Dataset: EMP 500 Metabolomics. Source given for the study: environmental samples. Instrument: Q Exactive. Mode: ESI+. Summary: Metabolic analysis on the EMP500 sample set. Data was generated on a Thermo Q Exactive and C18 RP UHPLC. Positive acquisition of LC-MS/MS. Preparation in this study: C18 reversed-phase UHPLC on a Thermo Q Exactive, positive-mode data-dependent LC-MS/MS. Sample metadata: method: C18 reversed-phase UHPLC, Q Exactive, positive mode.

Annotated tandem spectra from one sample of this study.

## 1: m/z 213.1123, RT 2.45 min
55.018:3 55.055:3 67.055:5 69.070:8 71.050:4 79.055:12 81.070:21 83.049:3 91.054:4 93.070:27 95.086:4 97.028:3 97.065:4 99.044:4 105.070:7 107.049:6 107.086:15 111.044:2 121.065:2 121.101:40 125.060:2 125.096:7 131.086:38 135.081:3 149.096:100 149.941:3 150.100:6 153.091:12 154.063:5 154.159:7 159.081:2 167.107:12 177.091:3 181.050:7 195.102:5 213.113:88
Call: The ion is C11H17O4+. May be an in-source fragment.
Assigned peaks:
  67.055: C5H7+
  69.070: C5H9+
  79.055: C6H7+
  81.070: C6H9+
  91.054: C7H7+
  93.070: C7H9+
  95.086: C7H11+
  97.065: C6H9O+
  99.044: C5H7O2+
  105.070: C8H9+
  107.049: C7H7O+
  107.086: C8H11+
  121.101: C9H13+ (loss of C2H4O4)
  125.096: C8H13O+ (loss of C3H4O3)
  131.086: C10H11+ (loss of CH6O4)
  149.096: C10H13O+ (loss of CH2O2 + H2O)
  153.091: C9H13O2+ (loss of C2H4O2)
  167.107: C10H15O2+ (loss of CH2O2)
  195.102: C11H15O3+ (loss of H2O)
  213.113: C11H17O4+ precursor

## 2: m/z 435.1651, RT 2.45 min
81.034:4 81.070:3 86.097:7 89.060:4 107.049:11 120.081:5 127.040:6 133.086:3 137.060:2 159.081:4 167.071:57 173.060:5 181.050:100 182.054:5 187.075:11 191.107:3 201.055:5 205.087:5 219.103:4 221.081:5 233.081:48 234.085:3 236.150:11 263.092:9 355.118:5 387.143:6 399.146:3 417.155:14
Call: C22H27O9+; most likely C22H26O9 as [M+H]+. No structure assigned. Likely class: Furanoid lignans.
Chance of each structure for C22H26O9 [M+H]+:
  Ciwujiatone, COc1cc(C(=O)C2COC(c3cc(OC)c(O)c(OC)c3)C2CO)cc(OC)c1O: 0.49
  not listed: 0.51
Assigned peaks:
  81.034: C5H5O+
  89.060: C4H9O2+
  107.049: C7H7O+
  127.040: C6H7O3+
  159.081: C11H11O+
  167.071: C9H11O3+
  173.060: C11H9O2+
  181.050: C9H9O4+
  187.075: C12H11O2+
  201.055: C12H9O3+
  205.087: C12H13O3+
  219.103: C13H15O3+
  221.081: C12H13O4+
  233.081: C13H13O4+
  263.092: C14H15O5+
  355.118: C20H19O6+ (loss of C2H8O3)
  387.143: C21H23O7+ (loss of CH4O2)
  417.155: C22H25O8+ (loss of H2O)

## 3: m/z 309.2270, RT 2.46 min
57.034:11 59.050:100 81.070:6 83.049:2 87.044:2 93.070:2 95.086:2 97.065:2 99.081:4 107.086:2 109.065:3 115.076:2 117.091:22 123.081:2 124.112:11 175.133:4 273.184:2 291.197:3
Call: C15H33O6+; most likely C15H32O6 as [M+H]+. No structure assigned. Likely class: Organooxygen compounds.
Chance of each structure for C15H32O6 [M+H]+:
  PPG (5), CC(O)COC(C)COC(C)COC(C)COC(C)CO: 0.28
  CC(O)COCC(C)OC(C)COCC(C)OC(C)CO: 0.08
  CC(O)COC(C)COCC(C)OCC(C)OCC(C)O: 0.04
  OCCCOCCCOCCCOCCCOCCCO: 0.03
  not listed: 0.57
Assigned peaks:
  57.034: C3H5O+
  59.050: C3H7O+
  81.070: C6H9+
  99.081: C6H11O+
  117.091: C6H13O2+
  175.133: C9H19O3+

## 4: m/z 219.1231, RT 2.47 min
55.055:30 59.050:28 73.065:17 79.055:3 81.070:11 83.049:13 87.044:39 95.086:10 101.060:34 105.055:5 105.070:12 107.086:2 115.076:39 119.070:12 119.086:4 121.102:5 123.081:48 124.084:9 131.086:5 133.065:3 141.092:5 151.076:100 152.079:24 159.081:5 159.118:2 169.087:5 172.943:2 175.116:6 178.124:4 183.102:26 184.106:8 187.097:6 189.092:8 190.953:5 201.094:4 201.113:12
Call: Best ion formula, uncertain: C10H19O5+.
Assigned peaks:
  55.055: C4H7+
  59.050: C3H7O+
  73.065: C4H9O+
  81.070: C6H9+
  83.049: C5H7O+
  87.044: C4H7O2+
  95.086: C7H11+
  101.060: C5H9O2+
  105.055: C4H9O3+
  105.070: C8H9+
  115.076: C6H11O2+
  119.070: C5H11O3+
  121.102: C9H13+ (loss of CH6O5)
  123.081: C8H11O+ (loss of C2H8O4)
  141.092: C8H13O2+ (loss of C2H6O3)
  151.076: C9H11O2+ (loss of CH8O3)
  169.087: C9H13O3+ (loss of CH6O2)
  183.102: C10H15O3+ (loss of 2 H2O)
  187.097: C9H15O4+ (loss of CH4O)
  201.113: C10H17O4+ (loss of H2O)

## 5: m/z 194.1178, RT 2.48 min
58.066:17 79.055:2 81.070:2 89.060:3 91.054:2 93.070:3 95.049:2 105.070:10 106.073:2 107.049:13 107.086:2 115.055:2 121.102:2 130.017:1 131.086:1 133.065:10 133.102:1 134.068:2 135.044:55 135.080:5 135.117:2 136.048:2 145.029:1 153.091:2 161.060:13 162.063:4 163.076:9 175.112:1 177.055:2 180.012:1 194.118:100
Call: C11H16NO2+; most likely C11H15NO2 as [M+H]+. No structure assigned.
Chance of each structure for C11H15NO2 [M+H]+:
  3,4-Methylenedioxy-N-methylamphetamine (MDMA), CNC(C)Cc1ccc2c(c1)OCO2: 0.17
  1-(1,3-benzodioxol-4-yl)-N-methylpropan-2-amine, CNC(C)Cc1cccc2c1OCO2: 0.09
  1-(3H-1,2-benzodioxol-6-yl)-N-methylpropan-2-amine, CNC(C)Cc1ccc2c(c1)OOC2: 0.05
  3-(1,3-benzodioxol-5-yl)-N-methylpropan-1-amine, CNCCCc1ccc2c(c1)OCO2: 0.04
  3-(1,3-benzodioxol-4-yl)-N-methylpropan-1-amine, CNCCCc1cccc2c1OCO2: 0.03
  not listed: 0.62
Assigned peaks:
  58.066: C3H8N+
  93.070: C7H9+
  105.070: C8H9+ (loss of C3H7NO2)
  107.049: C7H7O+ (loss of C4H9NO)
  133.065: C9H9O+ (loss of C2H7NO)
  135.044: C8H7O2+ (loss of C3H9N)
  135.080: C9H11O+ (loss of C2H5NO)
  153.091: C9H13O2+ (loss of C2H3N)
  163.076: C10H11O2+ (loss of CH5N)
  194.118: C11H16NO2+ precursor

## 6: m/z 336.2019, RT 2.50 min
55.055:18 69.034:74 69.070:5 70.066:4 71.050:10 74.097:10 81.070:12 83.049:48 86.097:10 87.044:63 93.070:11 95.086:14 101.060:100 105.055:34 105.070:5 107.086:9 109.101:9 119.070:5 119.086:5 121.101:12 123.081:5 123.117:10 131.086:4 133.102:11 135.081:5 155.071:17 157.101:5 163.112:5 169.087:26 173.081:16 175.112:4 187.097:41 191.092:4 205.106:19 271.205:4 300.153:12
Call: C15H30NO7+; most likely C15H26O7 as [M+NH4]+. No structure assigned.
Assigned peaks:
  55.055: C4H7+
  69.034: C4H5O+
  69.070: C5H9+
  71.050: C4H7O+
  81.070: C6H9+
  83.049: C5H7O+
  87.044: C4H7O2+
  93.070: C7H9+
  95.086: C7H11+
  101.060: C5H9O2+
  105.055: C4H9O3+
  105.070: C8H9+
  107.086: C8H11+
  109.101: C8H13+
  119.070: C5H11O3+
  119.086: C9H11+
  121.101: C9H13+
  123.081: C8H11O+
  123.117: C9H15+
  133.102: C10H13+
  135.081: C9H11O+
  155.071: C8H11O3+
  157.101: C12H13+
  163.112: C11H15O+
  169.087: C9H13O3+
  173.081: C8H13O4+
  175.112: C12H15O+
  187.097: C9H15O4+
  191.092: C8H15O5+
  205.106: C9H17O5+

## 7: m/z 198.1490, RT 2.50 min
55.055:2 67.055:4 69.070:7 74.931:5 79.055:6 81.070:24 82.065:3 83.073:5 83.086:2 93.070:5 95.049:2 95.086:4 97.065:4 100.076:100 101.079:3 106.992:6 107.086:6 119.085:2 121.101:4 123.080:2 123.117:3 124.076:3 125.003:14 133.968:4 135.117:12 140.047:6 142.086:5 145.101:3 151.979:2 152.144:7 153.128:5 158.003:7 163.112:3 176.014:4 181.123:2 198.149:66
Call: The ion is C11H20NO2+.
Assigned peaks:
  69.070: C5H9+
  79.055: C6H7+
  81.070: C6H9+
  93.070: C7H9+
  95.086: C7H11+
  100.076: C5H10NO+ (loss of C6H10O)
  107.086: C8H11+ (loss of C3H9NO2)
  135.117: C10H15+ (loss of CH5NO2)
  142.086: C7H12NO2+ (loss of C4H8)
  152.144: C10H18N+ (loss of CH2O2)
  153.128: C10H17O+ (loss of CH3NO)
  198.149: C11H20NO2+ precursor

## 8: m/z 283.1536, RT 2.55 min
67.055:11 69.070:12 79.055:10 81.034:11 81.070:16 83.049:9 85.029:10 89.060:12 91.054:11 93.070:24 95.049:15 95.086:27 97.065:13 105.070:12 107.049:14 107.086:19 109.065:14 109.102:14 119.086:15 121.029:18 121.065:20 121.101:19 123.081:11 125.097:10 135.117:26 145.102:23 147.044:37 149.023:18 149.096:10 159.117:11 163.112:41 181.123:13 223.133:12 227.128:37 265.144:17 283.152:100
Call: The ion is C15H23O5+.
Assigned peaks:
  67.055: C5H7+
  69.070: C5H9+
  79.055: C6H7+
  81.034: C5H5O+
  81.070: C6H9+
  83.049: C5H7O+
  85.029: C4H5O2+
  89.060: C4H9O2+
  91.054: C7H7+
  93.070: C7H9+
  95.049: C6H7O+
  95.086: C7H11+
  97.065: C6H9O+
  105.070: C8H9+
  107.049: C7H7O+
  107.086: C8H11+
  109.065: C7H9O+
  109.102: C8H13+
  119.086: C9H11+
  121.029: C7H5O2+
  121.065: C8H9O+
  121.101: C9H13+
  123.081: C8H11O+
  125.097: C8H13O+
  135.117: C10H15+
  145.102: C11H13+
  147.044: C9H7O2+
  149.023: C8H5O3+
  149.096: C10H13O+
  159.117: C12H15+
  163.112: C11H15O+
  181.123: C11H17O2+
  223.133: C13H19O3+ (loss of C2H4O2)
  227.128: C12H19O4+ (loss of C3H4O)
  265.144: C15H21O4+ (loss of H2O)
  283.152: C15H23O5+ precursor

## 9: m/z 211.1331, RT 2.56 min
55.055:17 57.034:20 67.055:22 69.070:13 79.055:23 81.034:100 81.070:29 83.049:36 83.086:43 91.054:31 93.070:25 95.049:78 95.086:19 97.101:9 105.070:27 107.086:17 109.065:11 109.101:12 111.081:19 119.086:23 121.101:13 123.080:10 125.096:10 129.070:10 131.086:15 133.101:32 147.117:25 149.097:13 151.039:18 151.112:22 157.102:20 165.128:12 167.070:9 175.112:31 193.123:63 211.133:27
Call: The ion is C12H19O3+.
Assigned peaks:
  55.055: C4H7+
  57.034: C3H5O+
  67.055: C5H7+
  69.070: C5H9+
  79.055: C6H7+
  81.034: C5H5O+
  81.070: C6H9+
  83.049: C5H7O+
  83.086: C6H11+
  91.054: C7H7+
  93.070: C7H9+
  95.049: C6H7O+
  95.086: C7H11+
  97.101: C7H13+
  105.070: C8H9+
  107.086: C8H11+
  109.065: C7H9O+
  109.101: C8H13+
  111.081: C7H11O+
  119.086: C9H11+ (loss of C3H8O3)
  121.101: C9H13+ (loss of C3H6O3)
  123.080: C8H11O+ (loss of C4H8O2)
  125.096: C8H13O+ (loss of C4H6O2)
  129.070: C10H9+ (loss of C2H10O3)
  131.086: C10H11+ (loss of C2H8O3)
  133.101: C10H13+ (loss of C2H6O3)
  147.117: C11H15+ (loss of CH2O2 + H2O)
  149.097: C10H13O+ (loss of C2H6O2)
  151.112: C10H15O+ (loss of C2H4O2)
  157.102: C12H13+ (loss of 3 H2O)
  165.128: C11H17O+ (loss of CH2O2)
  167.070: C9H11O3+ (loss of C3H8)
  175.112: C12H15O+ (loss of 2 H2O)
  193.123: C12H17O2+ (loss of H2O)
  211.133: C12H19O3+ precursor

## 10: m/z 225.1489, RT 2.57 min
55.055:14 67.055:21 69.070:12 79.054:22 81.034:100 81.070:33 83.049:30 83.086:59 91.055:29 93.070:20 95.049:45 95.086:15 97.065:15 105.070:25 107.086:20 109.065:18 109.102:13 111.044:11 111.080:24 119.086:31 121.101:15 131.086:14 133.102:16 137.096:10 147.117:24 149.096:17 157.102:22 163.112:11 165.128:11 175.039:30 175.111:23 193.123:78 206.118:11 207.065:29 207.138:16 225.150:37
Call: C13H21O3+; most likely C13H20O3 as [M+H]+. No structure assigned.
Chance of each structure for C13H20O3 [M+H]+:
  methyl 8-(furan-2-yl)octanoate, COC(=O)CCCCCCCc1ccco1: 0.18
  not listed: 0.82
Assigned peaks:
  55.055: C4H7+
  67.055: C5H7+
  69.070: C5H9+
  79.054: C6H7+
  81.034: C5H5O+
  81.070: C6H9+
  83.049: C5H7O+
  83.086: C6H11+
  91.055: C7H7+
  93.070: C7H9+
  95.049: C6H7O+
  95.086: C7H11+
  97.065: C6H9O+
  105.070: C8H9+
  107.086: C8H11+
  109.065: C7H9O+
  109.102: C8H13+
  111.044: C6H7O2+
  111.080: C7H11O+
  119.086: C9H11+
  121.101: C9H13+
  131.086: C10H11+ (loss of C3H10O3)
  133.102: C10H13+ (loss of C3H8O3)
  137.096: C9H13O+ (loss of C4H8O2)
  147.117: C11H15+ (loss of C2H6O3)
  149.096: C10H13O+ (loss of C3H8O2)
  157.102: C12H13+ (loss of CH8O3)
  163.112: C11H15O+ (loss of C2H6O2)
  165.128: C11H17O+ (loss of C2H4O2)
  175.111: C12H15O+ (loss of CH6O2)
  193.123: C12H17O2+ (loss of CH4O)
  207.138: C13H19O2+ (loss of H2O)
  225.150: C13H21O3+ precursor

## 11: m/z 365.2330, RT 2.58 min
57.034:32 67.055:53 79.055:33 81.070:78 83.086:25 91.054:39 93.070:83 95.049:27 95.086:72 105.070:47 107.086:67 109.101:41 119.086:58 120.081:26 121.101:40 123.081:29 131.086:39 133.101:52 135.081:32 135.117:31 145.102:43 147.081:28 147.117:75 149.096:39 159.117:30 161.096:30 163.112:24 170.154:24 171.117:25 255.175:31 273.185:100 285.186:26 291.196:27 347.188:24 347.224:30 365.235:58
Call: Formula only (level 4): C21H32O5, [M+H]+.
Assigned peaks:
  57.034: C3H5O+
  67.055: C5H7+
  79.055: C6H7+
  81.070: C6H9+
  83.086: C6H11+
  91.054: C7H7+
  93.070: C7H9+
  95.049: C6H7O+
  95.086: C7H11+
  105.070: C8H9+
  107.086: C8H11+
  109.101: C8H13+
  119.086: C9H11+
  121.101: C9H13+
  123.081: C8H11O+
  131.086: C10H11+
  133.101: C10H13+
  135.081: C9H11O+
  135.117: C10H15+
  145.102: C11H13+
  147.081: C10H11O+
  147.117: C11H15+
  149.096: C10H13O+
  159.117: C12H15+
  161.096: C11H13O+
  163.112: C11H15O+
  171.117: C13H15+
  255.175: C18H23O+
  273.185: C18H25O2+ (loss of C3H8O3)
  285.186: C19H25O2+ (loss of C2H8O3)
  291.196: C18H27O3+ (loss of C3H6O2)
  347.224: C21H31O4+ (loss of H2O)
  365.235: C21H33O5+ precursor

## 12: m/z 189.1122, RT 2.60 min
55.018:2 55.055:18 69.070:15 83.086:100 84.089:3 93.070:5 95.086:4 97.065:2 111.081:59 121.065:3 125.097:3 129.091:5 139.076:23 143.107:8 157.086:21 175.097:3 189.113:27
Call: The ion is C9H17O4+.
Assigned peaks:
  55.055: C4H7+
  69.070: C5H9+
  83.086: C6H11+
  93.070: C7H9+ (loss of C2H8O4)
  111.081: C7H11O+ (loss of C2H6O3)
  129.091: C7H13O2+ (loss of C2H4O2)
  139.076: C8H11O2+ (loss of CH6O2)
  143.107: C8H15O2+ (loss of CH2O2)
  157.086: C8H13O3+ (loss of CH4O)
  189.113: C9H17O4+ precursor

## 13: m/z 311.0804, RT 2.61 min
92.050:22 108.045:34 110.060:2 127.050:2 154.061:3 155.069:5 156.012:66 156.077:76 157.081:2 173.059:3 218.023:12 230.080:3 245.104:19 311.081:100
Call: [M+H]+, C12H14N4O4S, COc1cc(NS(=O)(=O)c2ccc(N)cc2)nc(OC)n1, Sulfadimethoxine [level 2] Ambiguous: Sulfadoxine (COc1ncnc(NS(=O)(=O)c2ccc(N)cc2)c1OC) fits too. Compound class: Benzenoids > Benzene and substituted derivatives.
Assigned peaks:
  92.050: C6H6N+
  108.045: C6H6NO+
  110.060: C6H8NO+
  127.050: C5H7N2O2+
  154.061: C6H8N3O2+
  156.012: C6H6NO2S+
  156.077: C6H10N3O2+
  218.023: C6H8N3O4S+ (loss of C6H7N)
  245.104: C12H13N4O2+ (loss of H2O2S)
  311.081: C12H15N4O4S+ precursor

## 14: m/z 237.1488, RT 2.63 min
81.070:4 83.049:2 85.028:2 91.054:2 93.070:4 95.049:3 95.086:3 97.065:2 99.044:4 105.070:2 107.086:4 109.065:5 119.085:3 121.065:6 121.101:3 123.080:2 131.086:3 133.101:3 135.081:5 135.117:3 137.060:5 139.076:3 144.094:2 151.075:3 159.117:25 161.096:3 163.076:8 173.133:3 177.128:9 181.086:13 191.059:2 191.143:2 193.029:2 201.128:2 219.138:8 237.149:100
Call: C14H21O3+; most likely C14H20O3 as [M+H]+. No structure assigned.
Assigned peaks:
  81.070: C6H9+
  83.049: C5H7O+
  85.028: C4H5O2+
  91.054: C7H7+
  93.070: C7H9+
  95.049: C6H7O+
  95.086: C7H11+
  97.065: C6H9O+
  99.044: C5H7O2+
  105.070: C8H9+
  107.086: C8H11+
  109.065: C7H9O+
  119.085: C9H11+
  121.065: C8H9O+
  121.101: C9H13+
  123.080: C8H11O+
  131.086: C10H11+
  133.101: C10H13+
  135.081: C9H11O+
  135.117: C10H15+
  137.060: C8H9O2+
  139.076: C8H11O2+ (loss of C6H10O)
  151.075: C9H11O2+ (loss of C5H10O)
  159.117: C12H15+ (loss of C2H6O3)
  161.096: C11H13O+ (loss of C3H8O2)
  163.076: C10H11O2+ (loss of C4H10O)
  173.133: C13H17+ (loss of CH2O2 + H2O)
  177.128: C12H17O+ (loss of C2H4O2)
  181.086: C10H13O3+ (loss of C4H8)
  191.143: C13H19O+ (loss of CH2O2)
  201.128: C14H17O+ (loss of 2 H2O)
  219.138: C14H19O2+ (loss of H2O)
  237.149: C14H21O3+ precursor

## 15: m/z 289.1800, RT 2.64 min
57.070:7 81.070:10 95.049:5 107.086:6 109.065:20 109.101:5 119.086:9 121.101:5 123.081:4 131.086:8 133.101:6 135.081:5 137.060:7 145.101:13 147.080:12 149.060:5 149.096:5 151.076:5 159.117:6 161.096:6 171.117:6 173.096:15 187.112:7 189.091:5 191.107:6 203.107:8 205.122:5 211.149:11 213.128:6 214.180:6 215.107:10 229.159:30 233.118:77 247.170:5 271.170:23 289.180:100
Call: The ion is C18H25O3+.
Assigned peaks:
  57.070: C4H9+
  81.070: C6H9+
  95.049: C6H7O+
  107.086: C8H11+
  109.065: C7H9O+
  109.101: C8H13+
  119.086: C9H11+
  121.101: C9H13+
  123.081: C8H11O+
  131.086: C10H11+
  133.101: C10H13+
  135.081: C9H11O+
  137.060: C8H9O2+
  145.101: C11H13+
  147.080: C10H11O+
  149.060: C9H9O2+
  149.096: C10H13O+
  151.076: C9H11O2+
  159.117: C12H15+
  161.096: C11H13O+
  171.117: C13H15+
  173.096: C12H13O+
  187.112: C13H15O+
  189.091: C12H13O2+
  191.107: C12H15O2+ (loss of C6H10O)
  203.107: C13H15O2+ (loss of C5H10O)
  205.122: C13H17O2+ (loss of C5H8O)
  211.149: C16H19+ (loss of C2H6O3)
  213.128: C15H17O+ (loss of C3H8O2)
  215.107: C14H15O2+ (loss of C4H10O)
  229.159: C16H21O+ (loss of C2H4O2)
  233.118: C14H17O3+ (loss of C4H8)
  247.170: C16H23O2+ (loss of C2H2O)
  271.170: C18H23O2+ (loss of H2O)
  289.180: C18H25O3+ precursor

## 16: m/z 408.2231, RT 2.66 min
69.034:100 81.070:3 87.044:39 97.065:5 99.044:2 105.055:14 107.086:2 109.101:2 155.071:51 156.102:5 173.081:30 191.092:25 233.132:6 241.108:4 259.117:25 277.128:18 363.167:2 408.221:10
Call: C18H34NO9+; most likely C18H30O9 as [M+NH4]+. No structure assigned.
Chance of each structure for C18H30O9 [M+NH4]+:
  CCOC(=O)CC(C)OC(=O)CC(C)OC(=O)CC(C)OC(=O)CC(C)O (in silico): 0.21
  not listed: 0.79
Assigned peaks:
  69.034: C4H5O+
  87.044: C4H7O2+
  97.065: C6H9O+
  105.055: C4H9O3+
  155.071: C8H11O3+
  156.102: C8H14NO2+
  173.081: C8H13O4+
  191.092: C8H15O5+
  259.117: C12H19O6+
  277.128: C12H21O7+
  408.221: C18H34NO9+ precursor

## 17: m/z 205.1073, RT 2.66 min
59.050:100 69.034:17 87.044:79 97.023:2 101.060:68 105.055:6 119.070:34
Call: C9H17O5+; most likely C9H16O5 as [M+H]+. No structure assigned.
Chance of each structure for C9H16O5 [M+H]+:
  [(2R)-4-methoxy-4-oxobutan-2-yl] (3R)-3-hydroxybutanoate, COC(=O)CC(C)OC(=O)CC(C)O (in silico): 0.11
  not listed: 0.89
Assigned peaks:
  59.050: C3H7O+
  69.034: C4H5O+
  87.044: C4H7O2+
  101.060: C5H9O2+
  105.055: C4H9O3+
  119.070: C5H11O3+ (loss of C4H6O2)

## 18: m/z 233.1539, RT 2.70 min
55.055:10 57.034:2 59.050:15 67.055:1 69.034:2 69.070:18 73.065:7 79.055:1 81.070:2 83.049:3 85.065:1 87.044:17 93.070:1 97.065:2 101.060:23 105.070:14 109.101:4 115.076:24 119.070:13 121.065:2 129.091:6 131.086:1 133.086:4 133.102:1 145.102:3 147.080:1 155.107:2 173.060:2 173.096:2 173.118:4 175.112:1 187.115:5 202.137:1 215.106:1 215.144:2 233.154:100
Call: The ion is C15H21O2+. May be an in-source fragment.
Assigned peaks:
  55.055: C4H7+
  57.034: C3H5O+
  59.050: C3H7O+
  67.055: C5H7+
  69.034: C4H5O+
  69.070: C5H9+
  73.065: C4H9O+
  79.055: C6H7+
  81.070: C6H9+
  83.049: C5H7O+
  85.065: C5H9O+
  87.044: C4H7O2+
  93.070: C7H9+
  97.065: C6H9O+
  101.060: C5H9O2+
  105.070: C8H9+
  109.101: C8H13+
  115.076: C6H11O2+
  121.065: C8H9O+
  129.091: C7H13O2+
  131.086: C10H11+
  133.102: C10H13+
  145.102: C11H13+ (loss of C4H8O2)
  147.080: C10H11O+ (loss of C5H10O)
  155.107: C9H15O2+ (loss of C6H6)
  173.096: C12H13O+ (loss of C3H8O)
  175.112: C12H15O+ (loss of C3H6O)
  215.144: C15H19O+ (loss of H2O)
  233.154: C15H21O2+ precursor
